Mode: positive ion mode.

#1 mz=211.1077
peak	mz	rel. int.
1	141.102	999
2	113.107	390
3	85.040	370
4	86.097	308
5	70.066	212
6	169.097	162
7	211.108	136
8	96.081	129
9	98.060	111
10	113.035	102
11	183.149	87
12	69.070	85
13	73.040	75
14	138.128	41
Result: Assigned ions: 141.102 C7H13N2O+, 113.107 C6H13N2+. The ion is C10H15N2O3+. Elutes at 34 s.

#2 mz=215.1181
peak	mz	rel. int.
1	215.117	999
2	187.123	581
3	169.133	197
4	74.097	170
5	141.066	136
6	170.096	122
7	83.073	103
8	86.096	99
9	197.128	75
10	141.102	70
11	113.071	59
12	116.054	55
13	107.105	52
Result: Main product ions: 187.123 C12H15N2+, 170.096 C12H12N+, 113.071 C5H9N2O+. The ion is C13H15N2O+. Elutes at 51 s.
Chance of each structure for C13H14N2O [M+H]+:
- 0.15 O=C1Nc2ccccc2C1=C1CCCCN1 (in silico)
- 0.03 3-(1-methylpyrrolidin-2-ylidene)-1H-indol-2-one, CN1CCCC1=C1C(=O)Nc2ccccc21
- 0.82 something else

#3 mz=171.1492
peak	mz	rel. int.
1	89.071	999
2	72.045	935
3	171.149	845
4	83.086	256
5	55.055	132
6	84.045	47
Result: Peaks explained: 89.071 C3H9N2O+, 83.086 C6H11+, 72.045 C3H6NO+, 55.055 C4H7+. Ion C9H19N2O+, likely [M+H]+ of C9H18N2O; structure open. Elutes at 29 s.
Chance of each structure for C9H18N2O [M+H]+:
- 0.28 3-Cyclohexyl-1,1-dimethylurea, CN(C)C(=O)NC1CCCCC1
- 0.72 something else

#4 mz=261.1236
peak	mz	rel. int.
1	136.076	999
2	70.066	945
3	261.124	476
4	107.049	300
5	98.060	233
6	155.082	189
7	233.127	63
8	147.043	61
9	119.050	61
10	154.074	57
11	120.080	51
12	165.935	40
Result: Diagnostic: 136.076 tyrosine immonium, 107.049 hydroxybenzyl, 70.066 pyrrolinium (proline/pyrrolidine immonium). cyclo(tyrosyl-prolyl), C14H16N2O3, [M+H]+, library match (level 2). SMILES OC1=NC(Cc2ccc(O)cc2)C(=O)N2CCCC12. Elutes at 37 s.

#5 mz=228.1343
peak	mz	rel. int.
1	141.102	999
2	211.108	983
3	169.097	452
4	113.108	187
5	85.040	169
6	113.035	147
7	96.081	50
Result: Main product ions: 211.108 C10H15N2O3+, 169.097 C8H13N2O2+, 141.102 C7H13N2O+. Ion C10H18N3O3+, likely [M+H]+ of C10H17N3O3; structure open. Elutes at 39 s.
Chance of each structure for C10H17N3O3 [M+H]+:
- 0.39 Cordycedipeptide A, CCC(C)C1NC(=O)C(CC(N)=O)NC1=O
- 0.20 CC(C)CC1NC(=O)C(CC(N)=O)NC1=O
- 0.41 something else

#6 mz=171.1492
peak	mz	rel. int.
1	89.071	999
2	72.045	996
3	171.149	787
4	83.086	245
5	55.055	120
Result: Main product ions: 89.071 C3H9N2O+, 83.086 C6H11+, 72.045 C3H6NO+, 55.055 C4H7+. Ion C9H19N2O+, likely [M+H]+ of C9H18N2O; structure open. Elutes at 24 s.
Chance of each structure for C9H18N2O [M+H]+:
- 0.28 3-Cyclohexyl-1,1-dimethylurea, CN(C)C(=O)NC1CCCCC1
- 0.72 something else

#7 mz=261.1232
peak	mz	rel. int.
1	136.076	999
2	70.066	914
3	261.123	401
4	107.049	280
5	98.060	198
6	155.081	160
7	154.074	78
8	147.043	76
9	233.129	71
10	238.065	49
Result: Diagnostic: 136.076 tyrosine immonium, 70.066 pyrrolinium (proline/pyrrolidine immonium). Level 2: cyclo(tyrosyl-prolyl) | C14H16N2O3 | [M+H]+ | O=C1C(Cc2ccc(O)cc2)N=C(O)C2CCCN12. Elutes at 47 s.

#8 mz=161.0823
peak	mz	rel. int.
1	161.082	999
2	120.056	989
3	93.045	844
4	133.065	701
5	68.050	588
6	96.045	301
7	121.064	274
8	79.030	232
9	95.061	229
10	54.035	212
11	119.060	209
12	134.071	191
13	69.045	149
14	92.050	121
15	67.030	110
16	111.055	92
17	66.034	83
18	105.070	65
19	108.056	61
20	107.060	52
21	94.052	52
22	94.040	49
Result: Fragment formulas: 120.056 C6H6N3+, 93.045 C5H5N2+. The ion is C8H9N4+. Elutes at 24 s.

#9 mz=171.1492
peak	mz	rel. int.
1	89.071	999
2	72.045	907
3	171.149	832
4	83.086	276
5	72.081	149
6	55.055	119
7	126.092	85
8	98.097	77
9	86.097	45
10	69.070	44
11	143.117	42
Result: Main product ions: 89.071 C3H9N2O+, 72.045 C3H6NO+. Ion C9H19N2O+, likely [M+H]+ of C9H18N2O; structure open. Elutes at 41 s.
Chance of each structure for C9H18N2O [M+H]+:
- 0.38 3-Cyclohexyl-1,1-dimethylurea, CN(C)C(=O)NC1CCCCC1
- 0.62 something else

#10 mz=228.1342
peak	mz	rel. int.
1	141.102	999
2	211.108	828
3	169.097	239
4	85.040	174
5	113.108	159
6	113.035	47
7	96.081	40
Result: Assigned ions: 211.108 C10H15N2O3+, 169.097 C8H13N2O2+, 141.102 C7H13N2O+. Ion C10H18N3O3+, likely [M+H]+ of C10H17N3O3; structure open. Elutes at 33 s.
Chance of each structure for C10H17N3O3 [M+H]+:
- 0.39 Cordycedipeptide A, CCC(C)C1NC(=O)C(CC(N)=O)NC1=O
- 0.20 CC(C)CC1NC(=O)C(CC(N)=O)NC1=O
- 0.41 something else

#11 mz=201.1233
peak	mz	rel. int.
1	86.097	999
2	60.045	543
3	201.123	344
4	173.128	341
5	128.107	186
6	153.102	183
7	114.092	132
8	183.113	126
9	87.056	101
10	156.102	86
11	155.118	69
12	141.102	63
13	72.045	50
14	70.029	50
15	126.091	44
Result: Assigned ions: 173.128 C8H17N2O2+, 153.102 C8H13N2O+, 128.107 C7H14NO+, 114.092 C6H12NO+, 86.097 C5H12N+, 60.045 C2H6NO+. Ion C9H17N2O3+, likely [M+H]+ of C9H16N2O3; structure open. Elutes at 32 s.
Chance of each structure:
- 0.30 CC(C)CC1N=C(O)C(CO)N=C1O as [M+H]+
- 0.14 Cyclo-(Ile-Ser), CCC(C)C1NC(=O)C(CO)NC1=O as [M+H]+
- 0.05 Serylleucine, CC(C)CC(NC(=O)C(N)CO)C(=O)O as [M+H-H2O]+
- 0.51 something else

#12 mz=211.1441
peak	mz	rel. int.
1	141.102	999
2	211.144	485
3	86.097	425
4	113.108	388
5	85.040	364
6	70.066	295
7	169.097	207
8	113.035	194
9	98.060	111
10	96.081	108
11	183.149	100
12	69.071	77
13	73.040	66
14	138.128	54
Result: Main product ions: 141.102 C7H13N2O+, 113.108 C6H13N2+, 86.097 C5H12N+, 85.040 C3H5N2O+. Ion C11H19N2O2+, likely [M+H]+ of C11H18N2O2; structure open. Elutes at 48 s.
Chance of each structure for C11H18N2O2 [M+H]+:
- 0.22 Cyclo(proline-leucine), CC(C)CC1NC(=O)C2CCCN2C1=O
- 0.78 something else

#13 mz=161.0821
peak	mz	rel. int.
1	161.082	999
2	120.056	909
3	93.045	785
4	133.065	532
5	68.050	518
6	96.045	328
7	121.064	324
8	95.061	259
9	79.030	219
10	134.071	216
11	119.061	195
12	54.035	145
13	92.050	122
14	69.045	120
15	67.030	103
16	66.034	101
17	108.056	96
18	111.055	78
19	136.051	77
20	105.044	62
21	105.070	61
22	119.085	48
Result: The ion is C8H9N4+. Elutes at 19 s.

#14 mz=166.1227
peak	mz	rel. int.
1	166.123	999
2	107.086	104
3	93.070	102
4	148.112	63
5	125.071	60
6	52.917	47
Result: Fragment formulas: 148.112 C10H14N+, 107.086 C8H11+, 93.070 C7H9+. The ion is C10H16NO+. Elutes at 20 s.

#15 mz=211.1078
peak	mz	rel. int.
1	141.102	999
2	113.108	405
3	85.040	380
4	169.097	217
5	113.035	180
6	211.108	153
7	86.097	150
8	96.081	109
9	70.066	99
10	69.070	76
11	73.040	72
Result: Main product ions: 141.102 C7H13N2O+, 113.108 C6H13N2+, 85.040 C3H5N2O+. The ion is C10H15N2O3+. Elutes at 44 s.

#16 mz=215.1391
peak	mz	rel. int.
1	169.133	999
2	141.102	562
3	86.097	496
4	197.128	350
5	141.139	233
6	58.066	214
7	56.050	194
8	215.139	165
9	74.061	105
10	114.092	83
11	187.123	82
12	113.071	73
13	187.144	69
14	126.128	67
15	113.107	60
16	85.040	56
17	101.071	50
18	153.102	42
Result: Peaks explained: 197.128 C10H17N2O2+, 169.133 C9H17N2O+, 141.139 C8H17N2+, 141.102 C7H13N2O+, 86.097 C5H12N+, 58.066 C3H8N+. Ion C10H19N2O3+, likely [M+H]+ of C10H18N2O3; structure open. Elutes at 36 s.
Chance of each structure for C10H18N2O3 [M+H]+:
- 0.20 CC(C)CC1NC(=O)C(C(C)O)NC1=O
- 0.08 3-butan-2-yl-6-(1-hydroxyethyl)piperazine-2,5-dione, CCC(C)C1NC(=O)C(C(C)O)NC1=O (in silico)
- 0.72 something else

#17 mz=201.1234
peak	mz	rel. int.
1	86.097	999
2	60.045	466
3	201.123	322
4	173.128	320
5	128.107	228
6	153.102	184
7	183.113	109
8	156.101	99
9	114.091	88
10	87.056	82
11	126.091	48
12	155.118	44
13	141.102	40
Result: Main product ions: 173.128 C8H17N2O2+, 128.107 C7H14NO+, 86.097 C5H12N+, 60.045 C2H6NO+. Ion C9H17N2O3+, likely [M+H]+ of C9H16N2O3; structure open. Elutes at 43 s.
Chance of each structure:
- 0.30 CC(C)CC1N=C(O)C(CO)N=C1O as [M+H]+
- 0.14 Cyclo-(Ile-Ser), CCC(C)C1NC(=O)C(CO)NC1=O as [M+H]+
- 0.05 Serylleucine, CC(C)CC(NC(=O)C(N)CO)C(=O)O as [M+H-H2O]+
- 0.51 something else

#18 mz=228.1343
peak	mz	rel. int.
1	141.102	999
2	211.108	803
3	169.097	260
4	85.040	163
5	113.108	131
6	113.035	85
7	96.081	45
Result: Fragments: 211.108 C10H15N2O3+, 141.102 C7H13N2O+. Ion C10H18N3O3+, likely [M+H]+ of C10H17N3O3; structure open. Elutes at 49 s.
Chance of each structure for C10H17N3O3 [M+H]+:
- 0.39 Cordycedipeptide A, CCC(C)C1NC(=O)C(CC(N)=O)NC1=O
- 0.20 CC(C)CC1NC(=O)C(CC(N)=O)NC1=O
- 0.41 something else

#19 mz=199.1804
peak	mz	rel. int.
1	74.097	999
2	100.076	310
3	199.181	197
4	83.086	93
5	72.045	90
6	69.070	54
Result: Fragment formulas: 100.076 C5H10NO+, 74.097 C4H12N+. Ion C11H23N2O+, likely [M+H]+ of C11H22N2O; structure open. Elutes at 24 s.
Chance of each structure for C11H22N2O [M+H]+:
- 0.20 3-cyclohexyl-1,1-diethylurea, CCN(CC)C(=O)NC1CCCCC1
- 0.80 something else

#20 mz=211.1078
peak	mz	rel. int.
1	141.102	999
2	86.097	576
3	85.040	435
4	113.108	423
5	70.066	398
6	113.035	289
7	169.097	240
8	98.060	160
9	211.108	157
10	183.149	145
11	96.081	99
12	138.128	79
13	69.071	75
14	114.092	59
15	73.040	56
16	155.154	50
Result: The ion is C10H15N2O3+. Elutes at 52 s.

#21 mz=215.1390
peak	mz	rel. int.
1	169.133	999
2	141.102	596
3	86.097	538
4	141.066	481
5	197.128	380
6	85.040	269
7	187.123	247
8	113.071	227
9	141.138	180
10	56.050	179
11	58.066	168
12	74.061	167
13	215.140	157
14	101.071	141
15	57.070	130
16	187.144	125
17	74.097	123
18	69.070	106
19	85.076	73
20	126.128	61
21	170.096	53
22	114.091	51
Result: Fragment formulas: 169.133 C9H17N2O+, 141.102 C7H13N2O+. Ion C10H19N2O3+, likely [M+H]+ of C10H18N2O3; structure open. Elutes at 46 s.
Chance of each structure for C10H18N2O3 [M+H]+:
- 0.16 CC(C)CC1NC(=O)C(C(C)O)NC1=O
- 0.10 3-butan-2-yl-6-(1-hydroxyethyl)piperazine-2,5-dione, CCC(C)C1NC(=O)C(C(C)O)NC1=O (in silico)
- 0.74 something else

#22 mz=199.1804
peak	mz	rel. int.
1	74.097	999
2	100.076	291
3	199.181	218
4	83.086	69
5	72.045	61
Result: Ion C11H23N2O+, likely [M+H]+ of C11H22N2O; structure open. Likely class: Organic carbonic acids and derivatives. Elutes at 29 s.
Chance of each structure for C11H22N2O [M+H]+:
- 0.20 3-cyclohexyl-1,1-diethylurea, CCN(CC)C(=O)NC1CCCCC1
- 0.80 something else

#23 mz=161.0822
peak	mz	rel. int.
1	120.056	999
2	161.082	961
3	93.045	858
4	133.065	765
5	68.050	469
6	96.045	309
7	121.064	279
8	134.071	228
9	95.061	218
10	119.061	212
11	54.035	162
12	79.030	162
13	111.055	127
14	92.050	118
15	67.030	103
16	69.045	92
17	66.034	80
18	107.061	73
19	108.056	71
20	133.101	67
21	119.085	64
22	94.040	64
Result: Main product ions: 134.071 C7H8N3+, 120.056 C6H6N3+, 93.045 C5H5N2+, 68.050 C4H6N+. The ion is C8H9N4+. Elutes at 29 s.

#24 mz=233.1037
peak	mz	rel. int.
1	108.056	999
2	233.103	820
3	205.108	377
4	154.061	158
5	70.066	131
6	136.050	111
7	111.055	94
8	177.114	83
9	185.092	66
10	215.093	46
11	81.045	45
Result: Ion C11H13N4O2+, likely [M+H]+ of C11H12N4O2; structure open. Elutes at 36 s.
Chance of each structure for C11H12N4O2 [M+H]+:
- 0.21 O=C1C(=Cc2cnc[nH]2)N=C(O)C2CCCN12 (in silico)
- 0.79 something else

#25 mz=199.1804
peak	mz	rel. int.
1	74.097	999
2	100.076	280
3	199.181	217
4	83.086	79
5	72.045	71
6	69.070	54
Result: Peaks explained: 100.076 C5H10NO+, 83.086 C6H11+, 74.097 C4H12N+, 72.045 C3H6NO+, 69.070 C5H9+. Ion C11H23N2O+, likely [M+H]+ of C11H22N2O; structure open. Elutes at 19 s.
Chance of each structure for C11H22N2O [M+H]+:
- 0.20 3-cyclohexyl-1,1-diethylurea, CCN(CC)C(=O)NC1CCCCC1
- 0.80 something else

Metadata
Source: Escherichia coli
Instrument: Q Exactive HF
Preparation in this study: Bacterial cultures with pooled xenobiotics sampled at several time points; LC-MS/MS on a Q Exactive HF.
This injection: time: time point 8; method: Q Exactive HF; treatment: control (no xenobiotics)
Title: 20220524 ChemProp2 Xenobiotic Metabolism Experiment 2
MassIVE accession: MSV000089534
